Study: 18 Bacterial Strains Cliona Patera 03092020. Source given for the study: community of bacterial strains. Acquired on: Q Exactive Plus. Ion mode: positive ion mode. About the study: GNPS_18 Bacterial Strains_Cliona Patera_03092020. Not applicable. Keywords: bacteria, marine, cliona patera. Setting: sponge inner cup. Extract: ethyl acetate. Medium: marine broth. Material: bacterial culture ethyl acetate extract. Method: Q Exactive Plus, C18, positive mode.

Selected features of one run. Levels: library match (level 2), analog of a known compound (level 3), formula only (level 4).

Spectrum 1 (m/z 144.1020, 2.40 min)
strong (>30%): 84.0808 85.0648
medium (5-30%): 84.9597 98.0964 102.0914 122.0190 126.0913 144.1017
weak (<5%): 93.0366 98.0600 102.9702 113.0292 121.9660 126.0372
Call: The ion is C7H14NO2+. Confidence 1.00.
Peak formulas, by exact mass: m/z 84.0808 C5H10N+; m/z 85.0648 C5H9O+; m/z 98.0964 C6H12N+; m/z 102.0914 C5H12NO+; m/z 126.0913 C7H12NO+; m/z 144.1017 precursor

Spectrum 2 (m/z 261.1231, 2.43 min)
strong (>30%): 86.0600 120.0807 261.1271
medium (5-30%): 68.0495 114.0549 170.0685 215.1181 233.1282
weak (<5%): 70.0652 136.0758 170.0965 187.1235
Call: Formula C14H16N2O3, ion [M+H]+. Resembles cyclo(Phe-4-Hyp) (O=C1NC(Cc2ccccc2)C(=O)N2CC(O)CC12) but not peak for peak; possibly an isomer. The spectrum does not separate it from cyclo(-L-Phe-D-6-Hyp) (O=C1C(Cc2ccccc2)NC(=O)C2(O)CCCN12). Belongs to Carboxylic acids and derivatives.
Peak formulas, by exact mass: m/z 114.0549 C5H8NO2+; m/z 120.0807 C8H10N+; m/z 187.1235 C12H15N2+; m/z 215.1181 C13H15N2O+; m/z 233.1282 C13H17N2O2+

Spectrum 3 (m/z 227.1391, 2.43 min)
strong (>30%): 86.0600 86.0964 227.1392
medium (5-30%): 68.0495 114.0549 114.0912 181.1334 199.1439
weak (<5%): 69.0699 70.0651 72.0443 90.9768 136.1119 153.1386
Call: C11H18N2O3, [M+H]+: cyclo(L-Leu-L-4-Hyp) or an isomer (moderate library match). CC(C)CC1NC(=O)C2CC(O)CN2C1=O. Belongs to Organic acids and derivatives > Carboxylic acids and derivatives.
Peak formulas, by exact mass: m/z 68.0495 C4H6N+; m/z 86.0600 C4H8NO+; m/z 86.0964 C5H12N+; m/z 114.0549 C5H8NO2+; m/z 114.0912 C6H12NO+; m/z 136.1119 C9H14N+; m/z 153.1386 C9H17N2+; m/z 181.1334 C10H17N2O+; m/z 199.1439 C10H19N2O2+; m/z 227.1392 precursor

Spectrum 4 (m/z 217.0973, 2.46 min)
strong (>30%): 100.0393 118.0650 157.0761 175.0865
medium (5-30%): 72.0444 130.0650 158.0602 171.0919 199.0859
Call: The ion is C12H13N2O2+. Likely class: Indoles and derivatives. Confidence 1.00.
Peak formulas, by exact mass: m/z 72.0444 C3H6NO+; m/z 100.0393 C4H6NO2+; m/z 118.0650 C8H8N+; m/z 130.0650 C9H8N+; m/z 157.0761 C10H9N2+; m/z 158.0602 C10H8NO+; m/z 171.0919 C11H11N2+; m/z 175.0865 C10H11N2O+; m/z 199.0859 C12H11N2O+

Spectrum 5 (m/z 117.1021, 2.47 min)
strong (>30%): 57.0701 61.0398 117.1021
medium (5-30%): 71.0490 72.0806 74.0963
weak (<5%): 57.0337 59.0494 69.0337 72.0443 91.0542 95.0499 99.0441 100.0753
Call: Likely formula C5H12N2O ([M+H]+, ion C5H13N2O+). Confidence 0.99.
Chance of each structure for C5H12N2O [M+H]+: 2-methylpropylurea, CC(C)CNC(N)=O: 0.17; something else: 0.83
Peak formulas, by exact mass: m/z 57.0701 C4H9+; m/z 59.0494 C3H7O+; m/z 71.0490 C4H7O+; m/z 72.0443 C3H6NO+; m/z 72.0806 C4H10N+; m/z 74.0963 C4H12N+; m/z 117.1021 precursor

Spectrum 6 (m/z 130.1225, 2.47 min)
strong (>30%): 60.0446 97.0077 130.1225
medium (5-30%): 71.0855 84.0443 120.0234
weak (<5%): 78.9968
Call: Likely formula C7H15NO ([M+H]+, ion C7H16NO+). Confidence 0.96.
Chance of each structure for C7H15NO [M+H]+: N-(2-methylbutyl)acetamide, CCC(C)CNC(C)=O: 0.11; N-pentylacetamide, CCCCCNC(C)=O: 0.09; N-(3-Methylbutyl)acetamide, CC(=O)NCCC(C)C: 0.07; something else: 0.73
Peak formulas, by exact mass: m/z 60.0446 C2H6NO+; m/z 71.0855 C5H11+; m/z 130.1225 precursor

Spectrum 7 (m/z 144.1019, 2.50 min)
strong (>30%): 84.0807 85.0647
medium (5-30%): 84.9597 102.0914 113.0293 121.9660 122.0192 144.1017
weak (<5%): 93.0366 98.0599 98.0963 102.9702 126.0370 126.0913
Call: The ion is C7H14NO2+. Confidence 1.00.
Peak formulas, by exact mass: m/z 84.0807 C5H10N+; m/z 85.0647 C5H9O+; m/z 98.0963 C6H12N+; m/z 102.0914 C5H12NO+; m/z 126.0913 C7H12NO+; m/z 144.1017 precursor

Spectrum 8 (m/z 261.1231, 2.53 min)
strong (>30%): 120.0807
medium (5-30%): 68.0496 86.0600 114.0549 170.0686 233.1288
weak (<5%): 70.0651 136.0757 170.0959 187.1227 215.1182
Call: C14H16N2O3, [M+H]+: cyclo(Phe-4-Hyp) or an isomer (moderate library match). O=C1NC(Cc2ccccc2)C(=O)N2CC(O)CC12 Could also be cyclo(-L-Phe-D-6-Hyp) (O=C1C(Cc2ccccc2)NC(=O)C2(O)CCCN12). (Organic acids and derivatives > Carboxylic acids and derivatives).
Peak formulas, by exact mass: m/z 114.0549 C5H8NO2+; m/z 120.0807 C8H10N+; m/z 187.1227 C12H15N2+; m/z 215.1182 C13H15N2O+; m/z 233.1288 C13H17N2O2+

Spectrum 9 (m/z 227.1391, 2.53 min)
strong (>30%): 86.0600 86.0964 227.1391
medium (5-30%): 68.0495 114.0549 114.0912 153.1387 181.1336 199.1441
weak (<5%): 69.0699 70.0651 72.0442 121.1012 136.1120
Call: Level 3: C11H18N2O3 | [M+H]+ | cyclo(L-Leu-L-4-Hyp) or isomer | CC(C)CC1NC(=O)C2CC(O)CN2C1=O. Compound class: Organic acids and derivatives > Carboxylic acids and derivatives.
Peak formulas, by exact mass: m/z 68.0495 C4H6N+; m/z 86.0600 C4H8NO+; m/z 86.0964 C5H12N+; m/z 114.0549 C5H8NO2+; m/z 114.0912 C6H12NO+; m/z 136.1120 C9H14N+; m/z 153.1387 C9H17N2+; m/z 181.1336 C10H17N2O+; m/z 199.1441 C10H19N2O2+; m/z 227.1391 precursor

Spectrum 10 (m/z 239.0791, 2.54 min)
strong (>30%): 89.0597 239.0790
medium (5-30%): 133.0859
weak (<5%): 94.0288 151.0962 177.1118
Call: Likely formula C12H12N2O2 ([M+Na]+, ion C12H12N2NaO2+). Another ion of the same compound would help confirm this. Confidence 0.91.

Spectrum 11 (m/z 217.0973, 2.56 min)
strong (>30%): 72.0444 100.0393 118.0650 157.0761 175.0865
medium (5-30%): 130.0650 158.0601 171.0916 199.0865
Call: The ion is C12H13N2O2+. Likely class: Indoles and derivatives. Confidence 1.00.
Peak formulas, by exact mass: m/z 72.0444 C3H6NO+; m/z 100.0393 C4H6NO2+; m/z 118.0650 C8H8N+; m/z 130.0650 C9H8N+; m/z 157.0761 C10H9N2+; m/z 158.0601 C10H8NO+; m/z 171.0916 C11H11N2+; m/z 175.0865 C10H11N2O+; m/z 199.0865 C12H11N2O+

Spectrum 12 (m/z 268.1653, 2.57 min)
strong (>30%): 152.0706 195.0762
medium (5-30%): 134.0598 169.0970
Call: The ion is C13H22N3O3+. Another ion of the same compound would help confirm this. Confidence 0.94.
Peak formulas, by exact mass: m/z 134.0598 C8H8NO+; m/z 152.0706 C8H10NO2+; m/z 169.0970 C8H13N2O2+; m/z 195.0762 C9H11N2O3+

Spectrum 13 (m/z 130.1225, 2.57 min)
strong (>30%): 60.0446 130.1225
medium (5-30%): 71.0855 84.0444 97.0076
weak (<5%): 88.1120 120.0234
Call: Likely formula C7H15NO ([M+H]+, ion C7H16NO+). Confidence 0.95.
Chance of each structure for C7H15NO [M+H]+: N-(2-methylbutyl)acetamide, CCC(C)CNC(C)=O: 0.11; N-pentylacetamide, CCCCCNC(C)=O: 0.09; N-(3-Methylbutyl)acetamide, CC(=O)NCCC(C)C: 0.07; something else: 0.73
Peak formulas, by exact mass: m/z 60.0446 C2H6NO+; m/z 71.0855 C5H11+; m/z 130.1225 precursor

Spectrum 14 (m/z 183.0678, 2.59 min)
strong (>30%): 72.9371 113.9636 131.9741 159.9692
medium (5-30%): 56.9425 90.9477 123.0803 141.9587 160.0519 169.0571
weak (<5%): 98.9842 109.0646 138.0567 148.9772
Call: Unknown.

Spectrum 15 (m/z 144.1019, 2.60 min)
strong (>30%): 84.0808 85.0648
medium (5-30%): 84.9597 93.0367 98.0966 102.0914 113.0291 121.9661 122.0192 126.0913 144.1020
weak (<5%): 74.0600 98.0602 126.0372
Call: The ion is C7H14NO2+. Confidence 1.00.
Peak formulas, by exact mass: m/z 74.0600 C3H8NO+; m/z 84.0808 C5H10N+; m/z 85.0648 C5H9O+; m/z 98.0966 C6H12N+; m/z 102.0914 C5H12NO+; m/z 126.0913 C7H12NO+; m/z 144.1020 precursor

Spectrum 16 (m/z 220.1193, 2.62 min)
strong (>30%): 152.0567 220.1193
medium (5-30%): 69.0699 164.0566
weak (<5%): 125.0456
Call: Likely formula C10H13N5O ([M+H]+, ion C10H14N5O+). Confidence 0.97.
Chance of each structure for C10H13N5O [M+H]+: 8-oxo-isopentenyladenine, CC(C)=CCNc1ncnc2[nH]c(=O)[nH]c12: 0.42; 6-(3-methylbut-2-enylimino)-3,5-dihydropurin-2-one, CC(C)=CCN=C1NC(=O)NC2=NC=NC21: 0.18; something else: 0.40
Peak formulas, by exact mass: m/z 69.0699 C5H9+; m/z 152.0567 C5H6N5O+; m/z 164.0566 C6H6N5O+; m/z 220.1193 precursor

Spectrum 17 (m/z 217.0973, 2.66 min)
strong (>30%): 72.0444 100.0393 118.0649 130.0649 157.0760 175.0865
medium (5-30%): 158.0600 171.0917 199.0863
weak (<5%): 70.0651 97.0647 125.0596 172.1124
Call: The ion is C12H13N2O2+. Likely class: Indoles and derivatives. Confidence 1.00.
Peak formulas, by exact mass: m/z 72.0444 C3H6NO+; m/z 100.0393 C4H6NO2+; m/z 118.0649 C8H8N+; m/z 130.0649 C9H8N+; m/z 157.0760 C10H9N2+; m/z 158.0600 C10H8NO+; m/z 171.0917 C11H11N2+; m/z 175.0865 C10H11N2O+; m/z 199.0863 C12H11N2O+

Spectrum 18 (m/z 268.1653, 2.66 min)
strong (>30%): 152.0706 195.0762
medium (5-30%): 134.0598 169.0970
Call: The ion is C13H22N3O3+. Another ion of the same compound would help confirm this. Confidence 0.94.
Peak formulas, by exact mass: m/z 134.0598 C8H8NO+; m/z 152.0706 C8H10NO2+; m/z 169.0970 C8H13N2O2+; m/z 195.0762 C9H11N2O3+

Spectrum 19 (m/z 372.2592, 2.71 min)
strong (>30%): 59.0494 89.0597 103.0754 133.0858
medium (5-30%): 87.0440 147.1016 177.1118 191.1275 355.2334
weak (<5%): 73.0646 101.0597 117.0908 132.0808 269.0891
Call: Likely formula C16H34O8 ([M+NH4]+, ion C16H38NO8+). Likely class: Organooxygen compounds. Confidence 0.98.
Chance of each structure for C16H34O8 [M+NH4]+: COCCOCCOCCOCCOCCOCCOCCOC: 0.08; CC(O)COC(C)COCCOCCOCCOCCOCCO (in silico): 0.06; OCCCOCCOCCOCCOCCOCCOCCCO: 0.04; something else: 0.82
Peak formulas, by exact mass: m/z 59.0494 C3H7O+; m/z 73.0646 C4H9O+; m/z 87.0440 C4H7O2+; m/z 89.0597 C4H9O2+; m/z 101.0597 C5H9O2+; m/z 103.0754 C5H11O2+; m/z 133.0858 C6H13O3+; m/z 147.1016 C7H15O3+; m/z 177.1118 C8H17O4+; m/z 191.1275 C9H19O4+; m/z 355.2334 C16H35O8+

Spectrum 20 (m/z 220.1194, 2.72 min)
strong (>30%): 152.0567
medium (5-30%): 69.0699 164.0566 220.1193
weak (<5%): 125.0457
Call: Likely formula C10H13N5O ([M+H]+, ion C10H14N5O+). Confidence 0.97.
Chance of each structure for C10H13N5O [M+H]+: 8-oxo-isopentenyladenine, CC(C)=CCNc1ncnc2[nH]c(=O)[nH]c12: 0.42; 6-(3-methylbut-2-enylimino)-3,5-dihydropurin-2-one, CC(C)=CCN=C1NC(=O)NC2=NC=NC21: 0.18; something else: 0.40
Peak formulas, by exact mass: m/z 69.0699 C5H9+; m/z 152.0567 C5H6N5O+; m/z 164.0566 C6H6N5O+; m/z 220.1193 precursor

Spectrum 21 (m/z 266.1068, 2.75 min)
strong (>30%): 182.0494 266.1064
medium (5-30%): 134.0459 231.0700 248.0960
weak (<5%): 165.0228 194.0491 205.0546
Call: The ion is C11H16N5OS+. Likely class: Imidazopyrimidines. Confidence 1.00.
Peak formulas, by exact mass: m/z 134.0459 C5H4N5+; m/z 182.0494 C6H8N5S+; m/z 231.0700 C11H11N4S+; m/z 248.0960 C11H14N5S+; m/z 266.1064 precursor

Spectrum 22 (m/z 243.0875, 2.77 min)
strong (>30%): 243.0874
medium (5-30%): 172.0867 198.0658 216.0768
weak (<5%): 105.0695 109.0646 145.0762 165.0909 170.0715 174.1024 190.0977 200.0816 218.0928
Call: C12H10N4O2, seen as [M+H]+. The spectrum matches lumichrome, c1c(C)c(C)cc2nc3c(=O)[nH]c(=O)[nH]c3nc12 (MSI level 2). (Organoheterocyclic compounds / Pteridines and derivatives).
Peak formulas, by exact mass: m/z 145.0762 C9H9N2+; m/z 170.0715 C10H8N3+; m/z 172.0867 C10H10N3+; m/z 198.0658 C11H8N3O+; m/z 200.0816 C11H10N3O+; m/z 216.0768 C11H10N3O2+; m/z 243.0874 precursor

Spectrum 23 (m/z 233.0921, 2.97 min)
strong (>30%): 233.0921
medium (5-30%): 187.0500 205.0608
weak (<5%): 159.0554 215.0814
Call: nalidixic acid, CCn1cc(C(=O)O)c(=O)c2ccc(C)nc21; C12H12N2O3, [M+H]+. No standard was run. Likely class: Diazanaphthalenes. Confidence 0.93.
Chance of each structure for C12H12N2O3 [M+H]+: nalidixic acid, CCn1cc(C(=O)O)c(=O)c2ccc(C)nc21: 0.93; something else: 0.07
Peak formulas, by exact mass: m/z 159.0554 C9H7N2O+; m/z 187.0500 C10H7N2O2+; m/z 205.0608 C10H9N2O3+; m/z 215.0814 C12H11N2O2+; m/z 233.0921 precursor

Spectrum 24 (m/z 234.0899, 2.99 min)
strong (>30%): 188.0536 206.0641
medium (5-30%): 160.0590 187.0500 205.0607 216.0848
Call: No annotation.

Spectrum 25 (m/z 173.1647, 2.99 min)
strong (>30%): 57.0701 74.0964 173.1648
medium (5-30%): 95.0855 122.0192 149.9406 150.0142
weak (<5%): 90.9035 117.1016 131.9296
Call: Likely formula C9H20N2O ([M+H]+, ion C9H21N2O+). Likely class: Organic carbonic acids and derivatives. Confidence 0.95.
Chance of each structure for C9H20N2O [M+H]+: N,N'-Dibutylurea, CCCCNC(=O)NCCCC: 0.27; something else: 0.73
Peak formulas, by exact mass: m/z 57.0701 C4H9+; m/z 74.0964 C4H12N+; m/z 95.0855 C7H11+; m/z 173.1648 precursor

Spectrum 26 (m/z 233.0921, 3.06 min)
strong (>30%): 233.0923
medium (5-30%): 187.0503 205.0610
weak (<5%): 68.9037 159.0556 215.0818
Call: The ion is C12H13N2O3+. Likely class: Diazanaphthalenes. Confidence 1.00.
Peak formulas, by exact mass: m/z 159.0556 C9H7N2O+; m/z 187.0503 C10H7N2O2+; m/z 205.0610 C10H9N2O3+; m/z 215.0818 C12H11N2O2+; m/z 233.0923 precursor

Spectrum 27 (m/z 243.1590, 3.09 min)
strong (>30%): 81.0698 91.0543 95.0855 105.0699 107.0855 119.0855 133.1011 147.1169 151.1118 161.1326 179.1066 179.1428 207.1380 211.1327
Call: Unknown.

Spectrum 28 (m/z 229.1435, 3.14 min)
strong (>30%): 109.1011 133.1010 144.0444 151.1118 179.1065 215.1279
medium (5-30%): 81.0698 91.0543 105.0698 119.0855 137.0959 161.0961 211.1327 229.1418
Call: Likely formula C12H20O4 ([M+H]+, ion C12H21O4+). Confidence 0.95.
Peak formulas, by exact mass: m/z 81.0698 C6H9+; m/z 91.0543 C7H7+; m/z 105.0698 C8H9+; m/z 109.1011 C8H13+; m/z 119.0855 C9H11+; m/z 133.1010 C10H13+; m/z 137.0959 C9H13O+; m/z 151.1118 C10H15O+; m/z 161.0961 C11H13O+; m/z 179.1065 C11H15O2+; m/z 211.1327 C12H19O3+; m/z 215.1279 C11H19O4+; m/z 229.1418 precursor

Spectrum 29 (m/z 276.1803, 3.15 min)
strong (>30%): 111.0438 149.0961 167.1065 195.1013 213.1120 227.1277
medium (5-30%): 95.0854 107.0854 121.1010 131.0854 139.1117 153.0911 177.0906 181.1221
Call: Likely formula C13H22O5 ([M+NH4]+, ion C13H26NO5+). Confidence 0.97.
Chance of each structure for C13H22O5 [M+NH4]+: dimethyl 4-oxoundecanedioate, COC(=O)CCCCCCC(=O)CCC(=O)OC: 0.43; dimethyl 6-oxoundecanedioate, COC(=O)CCCCC(=O)CCCCC(=O)OC: 0.09; dimethyl 5-oxoundecanedioate, COC(=O)CCCCCC(=O)CCCC(=O)OC: 0.06; dimethyl 2-(4-oxobutyl)heptanedioate, COC(=O)CCCCC(CCCC=O)C(=O)OC: 0.06; something else: 0.36
Peak formulas, by exact mass: m/z 95.0854 C7H11+; m/z 107.0854 C8H11+; m/z 111.0438 C6H7O2+; m/z 121.1010 C9H13+; m/z 131.0854 C10H11+; m/z 139.1117 C9H15O+; m/z 149.0961 C10H13O+; m/z 167.1065 C10H15O2+; m/z 177.0906 C11H13O2+; m/z 181.1221 C11H17O2+; m/z 195.1013 C11H15O3+; m/z 213.1120 C11H17O4+; m/z 227.1277 C12H19O4+

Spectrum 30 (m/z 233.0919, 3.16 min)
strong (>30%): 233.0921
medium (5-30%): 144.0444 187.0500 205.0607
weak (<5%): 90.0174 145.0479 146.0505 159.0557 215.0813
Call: nalidixic acid, CCn1cc(C(=O)O)c(=O)c2ccc(C)nc21; C12H12N2O3, [M+H]+. No standard was run. Likely class: Diazanaphthalenes. Confidence 0.92.
Chance of each structure for C12H12N2O3 [M+H]+: nalidixic acid, CCn1cc(C(=O)O)c(=O)c2ccc(C)nc21: 0.92; something else: 0.08
Peak formulas, by exact mass: m/z 144.0444 C9H6NO+; m/z 159.0557 C9H7N2O+; m/z 187.0500 C10H7N2O2+; m/z 205.0607 C10H9N2O3+; m/z 215.0813 C12H11N2O2+; m/z 233.0921 precursor

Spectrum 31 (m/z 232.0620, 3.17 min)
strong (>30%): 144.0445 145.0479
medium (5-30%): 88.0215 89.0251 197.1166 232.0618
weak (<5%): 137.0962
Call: No confident match or formula.

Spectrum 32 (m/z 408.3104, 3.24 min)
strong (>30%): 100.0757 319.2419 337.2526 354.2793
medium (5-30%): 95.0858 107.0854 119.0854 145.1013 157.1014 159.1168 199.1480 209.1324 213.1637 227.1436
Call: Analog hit: glycocholic acid | CC(CCC(=O)NCC(=O)O)C1CCC2C3C(O)CC4CC(O)CCC4(C)C3CC(O)C12C | [M+H]+ | delta -58.0055 | -C2H2O2. Likely C24H41NO4, observed as [M+H]+. The link is tentative.
Peak formulas, by exact mass: m/z 100.0757 C5H10NO+; m/z 107.0854 C8H11+; m/z 119.0854 C9H11+; m/z 145.1013 C11H13+; m/z 157.1014 C12H13+; m/z 159.1168 C12H15+; m/z 199.1480 C15H19+; m/z 209.1324 C16H17+; m/z 213.1637 C16H21+; m/z 319.2419 C24H31+; m/z 337.2526 C24H33O+; m/z 354.2793 C24H36NO+

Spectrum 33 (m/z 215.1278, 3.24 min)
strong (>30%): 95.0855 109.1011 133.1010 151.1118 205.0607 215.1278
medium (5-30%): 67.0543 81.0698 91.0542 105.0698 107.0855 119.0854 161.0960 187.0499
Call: Level 3: related to FA 12:2;O2, with -CH2 (-14.0157 Da). Likely C11H18O4, observed as [M+H]+. The scaffold is a hypothesis.
Peak formulas, by exact mass: m/z 67.0543 C5H7+; m/z 81.0698 C6H9+; m/z 91.0542 C7H7+; m/z 95.0855 C7H11+; m/z 105.0698 C8H9+; m/z 107.0855 C8H11+; m/z 109.1011 C8H13+; m/z 119.0854 C9H11+; m/z 133.1010 C10H13+; m/z 151.1118 C10H15O+; m/z 161.0960 C11H13O+; m/z 215.1278 precursor
